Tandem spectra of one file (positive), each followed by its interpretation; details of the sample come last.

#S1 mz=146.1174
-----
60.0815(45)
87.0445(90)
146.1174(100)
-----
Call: Ion formula C7H16NO2+; adduct and structure open. Estimated probability 1.00. Eluted at 0.9 min.
Annotated peaks: 60.0815: C3H10N+ loss of C4H6O2 | 87.0445: C4H7O2+ loss of C3H9N | 146.1174: precursor

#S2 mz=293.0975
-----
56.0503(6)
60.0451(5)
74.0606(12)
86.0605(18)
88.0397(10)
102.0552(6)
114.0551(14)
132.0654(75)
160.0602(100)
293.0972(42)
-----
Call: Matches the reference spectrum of EDTA. Formula C10H16N2O8, ion [M+H]+, structure O=C(O)CN(CCN(CC(=O)O)CC(=O)O)CC(=O)O. Belongs to Carboxylic acids and derivatives. Eluted at 0.9 min.
Annotated peaks: 56.0503: C3H6N+ | 60.0451: C2H6NO+ | 74.0606: C3H8NO+ | 86.0605: C4H8NO+ | 88.0397: C3H6NO2+ | 102.0552: C4H8NO2+ | 114.0551: C5H8NO2+ | 132.0654: C5H10NO3+ | 160.0602: C6H10NO4+ | 293.0972: precursor

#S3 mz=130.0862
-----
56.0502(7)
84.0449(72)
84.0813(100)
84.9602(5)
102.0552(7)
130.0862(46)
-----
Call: Ion formula C6H12NO2+; adduct and structure open. Class: Carboxylic acids and derivatives. Estimated probability 1.00. Eluted at 1.0 min.
Annotated peaks: 56.0502: C3H6N+ loss of C3H6O2 | 84.0449: C4H6NO+ loss of C2H6O | 84.0813: C5H10N+ loss of CH2O2 | 102.0552: C4H8NO2+ loss of C2H4 | 130.0862: precursor

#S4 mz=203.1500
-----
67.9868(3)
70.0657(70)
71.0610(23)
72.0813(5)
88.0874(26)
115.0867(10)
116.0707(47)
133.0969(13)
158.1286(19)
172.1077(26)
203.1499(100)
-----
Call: C8H18N4O2, seen as [M+H]+. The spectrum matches Symmetric dimethylarginine, CN=C(NC)NCCCC(N)C(=O)O (MSI level 2). The spectrum does not separate it from N,N-dimethylarginine (CN(C)C(N)=NCCCC(N)C(=O)O). (Organic acids and derivatives > Carboxylic acids and derivatives). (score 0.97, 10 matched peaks). Eluted at 0.9 min.
Annotated peaks: 70.0657: C4H8N+ | 71.0610: C3H7N2+ | 72.0813: C4H10N+ | 88.0874: C3H10N3+ | 115.0867: C5H11N2O+ loss of C3H8N2O | 116.0707: C5H10NO2+ loss of C3H9N3 | 133.0969: C5H13N2O2+ loss of C3H6N2 | 158.1286: C7H16N3O+ loss of CH3NO | 172.1077: C7H14N3O2+ loss of CH5N | 203.1499: precursor

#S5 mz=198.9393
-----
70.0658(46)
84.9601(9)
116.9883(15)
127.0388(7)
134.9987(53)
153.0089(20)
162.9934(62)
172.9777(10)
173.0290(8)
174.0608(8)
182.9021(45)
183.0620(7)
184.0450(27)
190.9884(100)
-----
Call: Unassigned. Eluted at 0.7 min.

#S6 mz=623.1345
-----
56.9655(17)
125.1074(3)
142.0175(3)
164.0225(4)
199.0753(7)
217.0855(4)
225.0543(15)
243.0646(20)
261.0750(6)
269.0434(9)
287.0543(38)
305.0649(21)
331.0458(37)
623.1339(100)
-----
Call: No annotation. Eluted at 1.1 min.

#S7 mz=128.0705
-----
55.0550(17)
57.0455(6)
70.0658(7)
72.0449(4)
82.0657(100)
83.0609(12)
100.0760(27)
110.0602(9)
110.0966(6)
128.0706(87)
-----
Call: Ion formula C6H10NO2+; adduct and structure open. Class: Carboxylic acids and derivatives. Estimated probability 1.00. Eluted at 1.2 min.
Annotated peaks: 55.0550: C4H7+ loss of C2H3NO2 | 70.0658: C4H8N+ loss of C2H2O2 | 72.0449: C3H6NO+ loss of C3H4O | 82.0657: C5H8N+ loss of CH2O2 | 100.0760: C5H10NO+ loss of CO | 110.0602: C6H8NO+ loss of H2O | 128.0706: precursor

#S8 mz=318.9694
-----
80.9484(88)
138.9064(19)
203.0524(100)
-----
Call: Not annotated. Eluted at 0.9 min.

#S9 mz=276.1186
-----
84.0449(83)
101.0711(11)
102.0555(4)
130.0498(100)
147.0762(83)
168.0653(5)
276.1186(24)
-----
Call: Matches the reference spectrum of gamma-Glutamylglutamine. Formula C10H17N3O6, ion [M+H]+, structure N=C(O)CCC(N=C(O)CCC(N)C(=O)O)C(=O)O. Ambiguous: Glu-Gln (NC(=O)CCC(NC(=O)C(N)CCC(=O)O)C(=O)O) fits too. Compound class: Organic acids and derivatives / Carboxylic acids and derivatives. Eluted at 0.9 min.
Annotated peaks: 84.0449: C4H6NO+ | 101.0711: C4H9N2O+ | 102.0555: C4H8NO2+ | 130.0498: C5H8NO3+ | 147.0762: C5H11N2O3+ | 168.0653: C8H10NO3+ | 276.1186: precursor

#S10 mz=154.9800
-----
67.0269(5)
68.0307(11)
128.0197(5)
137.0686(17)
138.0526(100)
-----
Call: Unknown. Eluted at 0.8 min.

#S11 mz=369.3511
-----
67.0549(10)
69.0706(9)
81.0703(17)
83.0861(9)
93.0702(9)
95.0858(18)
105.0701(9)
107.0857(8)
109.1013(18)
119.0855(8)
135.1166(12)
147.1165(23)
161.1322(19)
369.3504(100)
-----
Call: Ion formula C27H45+; adduct and structure open. Class: Steroids and steroid derivatives. Estimated probability 1.00. Eluted at 0.6 min.
Candidates, with the chance of each: Cholestan-3-One, CC(C)CCCC(C)C1CCC2C3CCC4CC(=O)CCC4(C)C3CCC12C as [M+H-H2O]+ 18% | 5-beta-cholestan-3-beta,6-beta-diol, CC(C)CCCC(C)C1CCC2C3CC(O)C4CC(O)CCC4(C)C3CCC12C as [M+H-2H2O]+ 7% | 5beta-cholestane-3alpha,7alpha-diol, CC(C)CCCC(C)C1CCC2C3C(O)CC4CC(O)CCC4(C)C3CCC12C as [M+H-2H2O]+ 6% | 5alpha-Hydroxycholesterol, CC(C)CCCC(C)C1CCC2C3CCC4(O)CC(O)CCC4(C)C3CCC12C as [M+H-2H2O]+ 6% | CC(C)CCCC(C)C1CCC2C3CCC4CC(O)CC(O)C4(C)C3CCC12C as [M+H-2H2O]+ 5% | not listed 58%
Annotated peaks: 67.0549: C5H7+ | 69.0706: C5H9+ | 81.0703: C6H9+ | 83.0861: C6H11+ | 93.0702: C7H9+ | 95.0858: C7H11+ | 105.0701: C8H9+ | 107.0857: C8H11+ | 109.1013: C8H13+ | 119.0855: C9H11+ | 135.1166: C10H15+ | 147.1165: C11H15+ | 161.1322: C12H17+ | 369.3504: precursor

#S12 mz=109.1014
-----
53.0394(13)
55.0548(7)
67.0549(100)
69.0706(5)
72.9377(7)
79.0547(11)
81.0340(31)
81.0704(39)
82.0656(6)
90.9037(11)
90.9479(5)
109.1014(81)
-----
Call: Ion formula C8H13+; adduct and structure open. Estimated probability 1.00. Eluted at 0.6 min.
Annotated peaks: 53.0394: C4H5+ loss of C4H8 | 55.0548: C4H7+ loss of C4H6 | 67.0549: C5H7+ loss of C3H6 | 69.0706: C5H9+ loss of C3H4 | 79.0547: C6H7+ loss of C2H6 | 81.0704: C6H9+ loss of C2H4 | 109.1014: precursor

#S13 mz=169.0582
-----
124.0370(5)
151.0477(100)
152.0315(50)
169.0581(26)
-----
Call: Best structure, with high confidence: Glutamine, NC(=O)CCC(N)C(=O)O (C5H10N2O3, [M+Na]+). Class: Carboxylic acids and derivatives. Estimated probability 0.94. Eluted at 0.8 min.
Candidates for C5H10N2O3 [M+Na]+, with the chance of each: Glutamine, NC(=O)CCC(N)C(=O)O 94% | not listed 6%
Annotated peaks: 124.0370: C4H7NNaO2+ loss of CH3NO | 151.0477: C5H8N2NaO2+ loss of H2O | 152.0315: C5H7NNaO3+ loss of NH3 | 169.0581: precursor

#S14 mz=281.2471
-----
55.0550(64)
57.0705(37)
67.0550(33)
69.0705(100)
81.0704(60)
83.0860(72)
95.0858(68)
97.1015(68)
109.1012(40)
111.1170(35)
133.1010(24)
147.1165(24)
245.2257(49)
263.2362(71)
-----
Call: Ion formula C18H33O2+; adduct and structure open. Class: Fatty Acyls. Estimated probability 1.00. Eluted at 0.7 min.
Annotated peaks: 55.0550: C4H7+ | 57.0705: C4H9+ | 67.0550: C5H7+ | 69.0705: C5H9+ | 81.0704: C6H9+ | 83.0860: C6H11+ | 95.0858: C7H11+ | 97.1015: C7H13+ | 109.1012: C8H13+ | 111.1170: C8H15+ | 133.1010: C10H13+ | 147.1165: C11H15+

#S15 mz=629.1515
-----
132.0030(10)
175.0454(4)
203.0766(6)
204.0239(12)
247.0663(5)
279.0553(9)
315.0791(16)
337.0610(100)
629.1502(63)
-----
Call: Unknown. Eluted at 1.2 min.

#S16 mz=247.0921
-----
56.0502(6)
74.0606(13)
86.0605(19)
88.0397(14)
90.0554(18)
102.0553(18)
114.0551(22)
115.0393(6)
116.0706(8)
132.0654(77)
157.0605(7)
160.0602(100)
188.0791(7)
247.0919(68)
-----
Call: Ion formula C9H15N2O6+; adduct and structure open. Class: Carboxylic acids and derivatives. Estimated probability 1.00. Eluted at 1.0 min.
Candidates, with the chance of each: O=C(O)CN(CO)CCN(CC(=O)O)CC(=O)O as [M+H-H2O]+ 17% | C=[N+](CCN(CC(=O)O)CC(=O)O)CC(=O)O as [M]+ 6% | not listed 77%
Annotated peaks: 56.0502: C3H6N+ | 74.0606: C3H8NO+ | 86.0605: C4H8NO+ | 88.0397: C3H6NO2+ | 90.0554: C3H8NO2+ | 102.0553: C4H8NO2+ | 114.0551: C5H8NO2+ | 115.0393: C5H7O3+ | 116.0706: C5H10NO2+ | 132.0654: C5H10NO3+ | 157.0605: C6H9N2O3+ loss of C3H6O3 | 160.0602: C6H10NO4+ loss of C3H5NO2 | 247.0919: precursor

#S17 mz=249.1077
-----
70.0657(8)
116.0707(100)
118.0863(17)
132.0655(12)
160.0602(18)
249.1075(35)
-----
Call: Likely formula C9H16N2O6 ([M+H]+, ion C9H17N2O6+). Class: Carboxylic acids and derivatives. Estimated probability 0.99. Eluted at 0.9 min.
Candidates for C9H16N2O6 [M+H]+, with the chance of each: 2-[2-[bis(carboxymethyl)amino]ethyl-methylamino]acetic acid, CN(CCN(CC(=O)O)CC(=O)O)CC(=O)O 49% | CC(NCCN(CC(=O)O)CC(=O)O)C(=O)O (in silico) 6% | not listed 45%
Annotated peaks: 70.0657: C4H8N+ | 116.0707: C5H10NO2+ | 118.0863: C5H12NO2+ | 132.0655: C5H10NO3+ | 160.0602: C6H10NO4+ loss of C3H7NO2 | 249.1075: precursor

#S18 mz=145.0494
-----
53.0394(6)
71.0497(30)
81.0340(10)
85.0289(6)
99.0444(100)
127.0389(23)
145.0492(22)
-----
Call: Ion formula C6H9O4+; adduct and structure open. Estimated probability 1.00. Eluted at 0.5 min.
Annotated peaks: 53.0394: C4H5+ loss of C2H4O4 | 71.0497: C4H7O+ loss of C2H2O3 | 81.0340: C5H5O+ loss of CH2O2 + H2O | 85.0289: C4H5O2+ loss of C2H4O2 | 99.0444: C5H7O2+ loss of CH2O2 | 127.0389: C6H7O3+ loss of H2O | 145.0492: precursor

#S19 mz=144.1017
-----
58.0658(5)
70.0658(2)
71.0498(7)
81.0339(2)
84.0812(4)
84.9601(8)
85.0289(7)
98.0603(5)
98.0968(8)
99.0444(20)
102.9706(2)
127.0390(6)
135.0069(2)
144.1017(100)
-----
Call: Ion formula C7H14NO2+; adduct and structure open. Estimated probability 0.99. Eluted at 1.2 min.
Annotated peaks: 58.0658: C3H8N+ loss of C4H6O2 | 70.0658: C4H8N+ loss of C3H6O2 | 71.0498: C4H7O+ loss of C3H7NO | 81.0339: C5H5O+ loss of C2H9NO | 84.0812: C5H10N+ loss of C2H4O2 | 85.0289: C4H5O2+ loss of C3H9N | 98.0603: C5H8NO+ loss of C2H6O | 98.0968: C6H12N+ loss of CH2O2 | 99.0444: C5H7O2+ loss of C2H7N | 144.1017: precursor

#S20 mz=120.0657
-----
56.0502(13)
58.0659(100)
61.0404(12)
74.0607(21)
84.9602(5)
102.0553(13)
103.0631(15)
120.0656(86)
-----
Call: Ion formula C4H10NO3+; adduct and structure open. Class: Carboxylic acids and derivatives. Estimated probability 1.00. Eluted at 1.0 min.
Candidates for C4H9NO3 [M+H]+, with the chance of each: 2-hydroxy-N,N-dimethyl-2-oxoethanamine oxide, C[N+](C)([O-])CC(=O)O (in silico) 7% | 2-[hydroxy(methyl)amino]propanoic acid, CC(C(=O)O)N(C)O (in silico) 4% | not listed 89%
Annotated peaks: 56.0502: C3H6N+ loss of CH2O2 + H2O | 58.0659: C3H8N+ loss of CH2O3 | 74.0607: C3H8NO+ loss of CH2O2 | 102.0553: C4H8NO2+ loss of H2O | 120.0656: precursor

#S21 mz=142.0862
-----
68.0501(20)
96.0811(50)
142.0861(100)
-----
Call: Ion formula C7H12NO2+; adduct and structure open. Class: Carboxylic acids and derivatives. Possibly formed in the source. Estimated probability 1.00. Eluted at 1.3 min.
Annotated peaks: 68.0501: C4H6N+ loss of C3H6O2 | 96.0811: C6H10N+ loss of CH2O2 | 142.0861: precursor

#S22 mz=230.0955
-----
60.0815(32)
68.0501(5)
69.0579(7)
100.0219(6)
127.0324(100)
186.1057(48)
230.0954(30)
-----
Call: Putatively Ergothioneine (C9H15N3O2S, [M+H]+): C[N+](C)(C)C(Cc1c[nH]c(=S)[nH]1)C(=O)[O-]. Class: Organic acids and derivatives > Carboxylic acids and derivatives. Eluted at 1.0 min.
Annotated peaks: 60.0815: C3H10N+ protonated trimethylamine | 68.0501: C4H6N+ | 100.0219: C4H6NS+ | 127.0324: C5H7N2S+ | 186.1057: C8H16N3S+ loss of CO2 | 230.0954: precursor

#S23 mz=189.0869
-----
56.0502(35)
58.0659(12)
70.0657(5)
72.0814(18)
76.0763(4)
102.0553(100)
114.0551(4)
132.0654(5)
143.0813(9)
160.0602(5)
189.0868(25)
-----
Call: Ion formula C7H13N2O4+; adduct and structure open. Class: Carboxylic acids and derivatives. Possibly formed in the source. Estimated probability 1.00. Eluted at 0.9 min.
Annotated peaks: 56.0502: C3H6N+ | 58.0659: C3H8N+ | 70.0657: C4H8N+ | 72.0814: C4H10N+ | 76.0763: C3H10NO+ | 102.0553: C4H8NO2+ loss of C3H5NO2 | 114.0551: C5H8NO2+ loss of C2H5NO2 | 132.0654: C5H10NO3+ loss of C2H3NO | 143.0813: C6H11N2O2+ loss of CH2O2 | 160.0602: C6H10NO4+ loss of CH3N | 189.0868: precursor

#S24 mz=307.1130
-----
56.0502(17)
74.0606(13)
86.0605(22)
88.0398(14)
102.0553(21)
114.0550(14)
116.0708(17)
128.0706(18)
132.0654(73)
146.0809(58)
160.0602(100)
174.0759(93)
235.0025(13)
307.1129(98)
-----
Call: Likely formula C11H18N2O8 ([M+H]+, ion C11H19N2O8+). Class: Carboxylic acids and derivatives. Estimated probability 0.97. Eluted at 1.3 min.
Candidates for C11H18N2O8 [M+H]+, with the chance of each: CC(C(=O)O)N(CCN(CC(=O)O)CC(=O)O)CC(=O)O 14% | COC(=O)CN(CCN(CC(=O)O)CC(=O)O)CC(=O)O (in silico) 4% | CC(CN(CC(=O)O)CC(=O)O)N(CC(=O)O)CC(=O)O 3% | not listed 79%
Annotated peaks: 56.0502: C3H6N+ | 74.0606: C3H8NO+ | 86.0605: C4H8NO+ | 88.0398: C3H6NO2+ | 102.0553: C4H8NO2+ | 114.0550: C5H8NO2+ | 116.0708: C5H10NO2+ | 128.0706: C6H10NO2+ | 132.0654: C5H10NO3+ | 146.0809: C6H12NO3+ | 160.0602: C6H10NO4+ | 174.0759: C7H12NO4+ | 307.1129: precursor

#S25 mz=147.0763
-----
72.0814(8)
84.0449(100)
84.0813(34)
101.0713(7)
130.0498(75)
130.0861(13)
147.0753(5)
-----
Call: [M+H]+, C5H10N2O3, N=C(O)CCC(N)C(=O)O, Glutamine [level 2] Isomers are not excluded. Belongs to Carboxylic acids and derivatives. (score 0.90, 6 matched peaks). Eluted at 1.0 min.
Annotated peaks: 84.0449: C4H6NO+ loss of CH5NO2 | 101.0713: C4H9N2O+ loss of CH2O2 | 130.0498: C5H8NO3+ loss of NH3 | 147.0753: precursor

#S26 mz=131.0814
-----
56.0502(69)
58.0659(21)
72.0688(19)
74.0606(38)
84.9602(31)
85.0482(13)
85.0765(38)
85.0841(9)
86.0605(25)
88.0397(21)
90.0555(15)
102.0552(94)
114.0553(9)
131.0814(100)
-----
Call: Ion formula C5H11N2O2+; adduct and structure open. Class: Carboxylic acids and derivatives. Estimated probability 0.97. Eluted at 1.0 min.
Annotated peaks: 56.0502: C3H6N+ loss of C2H5NO2 | 58.0659: C3H8N+ loss of C2H3NO2 | 74.0606: C3H8NO+ loss of C2H3NO | 85.0765: C4H9N2+ loss of CH2O2 | 86.0605: C4H8NO+ loss of CH3NO | 88.0397: C3H6NO2+ loss of C2H5N | 90.0555: C3H8NO2+ loss of C2H3N | 102.0552: C4H8NO2+ loss of CH3N | 114.0553: C5H8NO2+ loss of NH3 | 131.0814: precursor

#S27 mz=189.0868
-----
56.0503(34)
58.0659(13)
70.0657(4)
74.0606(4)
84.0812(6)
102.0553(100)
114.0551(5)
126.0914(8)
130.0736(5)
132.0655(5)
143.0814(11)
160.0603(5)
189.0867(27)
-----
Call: Ion formula C7H13N2O4+; adduct and structure open. Class: Carboxylic acids and derivatives. Possibly formed in the source. Estimated probability 1.00. Eluted at 1.3 min.
Annotated peaks: 56.0503: C3H6N+ | 58.0659: C3H8N+ | 70.0657: C4H8N+ | 74.0606: C3H8NO+ | 84.0812: C5H10N+ | 102.0553: C4H8NO2+ loss of C3H5NO2 | 114.0551: C5H8NO2+ loss of C2H5NO2 | 132.0655: C5H10NO3+ loss of C2H3NO | 143.0814: C6H11N2O2+ loss of CH2O2 | 160.0603: C6H10NO4+ loss of CH3N | 189.0867: precursor

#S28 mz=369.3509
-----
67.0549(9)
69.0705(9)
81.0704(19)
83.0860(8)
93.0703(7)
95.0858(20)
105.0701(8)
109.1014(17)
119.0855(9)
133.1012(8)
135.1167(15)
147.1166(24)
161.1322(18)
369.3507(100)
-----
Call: Ion formula C27H45+; adduct and structure open. Class: Steroids and steroid derivatives. Estimated probability 1.00. Eluted at 1.1 min.
Candidates, with the chance of each: Cholestan-3-One, CC(C)CCCC(C)C1CCC2C3CCC4CC(=O)CCC4(C)C3CCC12C as [M+H-H2O]+ 18% | 5-beta-cholestan-3-beta,6-beta-diol, CC(C)CCCC(C)C1CCC2C3CC(O)C4CC(O)CCC4(C)C3CCC12C as [M+H-2H2O]+ 7% | 5beta-cholestane-3alpha,7alpha-diol, CC(C)CCCC(C)C1CCC2C3C(O)CC4CC(O)CCC4(C)C3CCC12C as [M+H-2H2O]+ 6% | 5alpha-Hydroxycholesterol, CC(C)CCCC(C)C1CCC2C3CCC4(O)CC(O)CCC4(C)C3CCC12C as [M+H-2H2O]+ 6% | CC(C)CCCC(C)C1CCC2C3CCC4CC(O)CC(O)C4(C)C3CCC12C as [M+H-2H2O]+ 5% | not listed 58%
Annotated peaks: 67.0549: C5H7+ | 69.0705: C5H9+ | 81.0704: C6H9+ | 83.0860: C6H11+ | 93.0703: C7H9+ | 95.0858: C7H11+ | 105.0701: C8H9+ | 109.1014: C8H13+ | 119.0855: C9H11+ | 133.1012: C10H13+ | 135.1167: C10H15+ | 147.1166: C11H15+ | 161.1322: C12H17+ | 369.3507: precursor

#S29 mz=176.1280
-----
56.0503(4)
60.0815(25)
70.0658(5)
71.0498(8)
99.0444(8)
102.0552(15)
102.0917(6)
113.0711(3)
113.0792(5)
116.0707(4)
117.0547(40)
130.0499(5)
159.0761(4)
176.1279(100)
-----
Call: Ion formula C8H18NO3+; adduct and structure open. Estimated probability 1.00. Eluted at 1.0 min.
Annotated peaks: 56.0503: C3H6N+ | 60.0815: C3H10N+ | 70.0658: C4H8N+ | 71.0498: C4H7O+ | 99.0444: C5H7O2+ loss of C3H11NO | 102.0552: C4H8NO2+ loss of C4H10O | 102.0917: C5H12NO+ loss of C3H6O2 | 116.0707: C5H10NO2+ loss of C3H8O | 117.0547: C5H9O3+ loss of C3H9N | 176.1279: precursor

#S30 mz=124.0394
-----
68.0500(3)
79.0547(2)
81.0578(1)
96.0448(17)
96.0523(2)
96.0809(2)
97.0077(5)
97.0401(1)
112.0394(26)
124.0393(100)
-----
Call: Ion formula C6H6NO2+; adduct and structure open. Estimated probability 0.98. Eluted at 0.6 min.
Candidates for C6H5NO2 [M+H]+, with the chance of each: 5-hydroxypyridine-2-carbaldehyde, O=Cc1ccc(O)cn1 7% | 3-hydroxypyridine-2-carbaldehyde, O=Cc1ncccc1O 4% | 4-oxo-1H-pyridine-2-carbaldehyde, O=Cc1cc(=O)cc[nH]1 4% | [1,3]dioxolo[4,5-b]pyridine, c1cnc2c(c1)OCO2 4% | not listed 81%
Annotated peaks: 68.0500: C4H6N+ loss of C2O2 | 96.0448: C5H6NO+ loss of CO | 124.0393: precursor

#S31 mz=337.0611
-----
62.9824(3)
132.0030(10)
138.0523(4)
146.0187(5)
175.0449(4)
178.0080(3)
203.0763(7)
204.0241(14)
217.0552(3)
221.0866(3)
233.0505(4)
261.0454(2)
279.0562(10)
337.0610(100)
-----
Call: Unassigned. Eluted at 0.9 min.

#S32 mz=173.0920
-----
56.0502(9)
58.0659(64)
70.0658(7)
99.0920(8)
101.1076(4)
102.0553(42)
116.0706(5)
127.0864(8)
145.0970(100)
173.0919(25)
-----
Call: Likely formula C7H12N2O3 ([M+H]+, ion C7H13N2O3+). Class: Carboxylic acids and derivatives. Estimated probability 0.99. Eluted at 1.0 min.
Candidates for C7H12N2O3 [M+H]+, with the chance of each: 2-(4-methyl-3-oxopiperazin-1-yl)acetic acid, CN1CCN(CC(=O)O)CC1=O 10% | 2-(4-methyl-2-oxopiperazin-1-yl)acetic acid, CN1CCN(CC(=O)O)C(=O)C1 7% | 1,4-dimethyl-5-oxopiperazine-2-carboxylic acid, CN1CC(C(=O)O)N(C)CC1=O 7% | not listed 76%
Annotated peaks: 56.0502: C3H6N+ | 58.0659: C3H8N+ | 70.0658: C4H8N+ | 99.0920: C5H11N2+ loss of C2H2O3 | 101.1076: C5H13N2+ loss of C2O3 | 102.0553: C4H8NO2+ loss of C3H5NO | 116.0706: C5H10NO2+ loss of C2H3NO | 127.0864: C6H11N2O+ loss of CH2O2 | 145.0970: C6H13N2O2+ loss of CO | 173.0919: precursor

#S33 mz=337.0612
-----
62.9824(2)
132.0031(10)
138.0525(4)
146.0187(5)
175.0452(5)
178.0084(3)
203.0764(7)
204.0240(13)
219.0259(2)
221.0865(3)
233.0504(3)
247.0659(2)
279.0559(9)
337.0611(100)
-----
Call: No confident match or formula. Eluted at 0.8 min.

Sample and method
Species: Homo sapiens
Study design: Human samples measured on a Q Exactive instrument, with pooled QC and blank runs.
Method: Q Exactive
Title: data grenoble-08-06-2020-blabla
Accession: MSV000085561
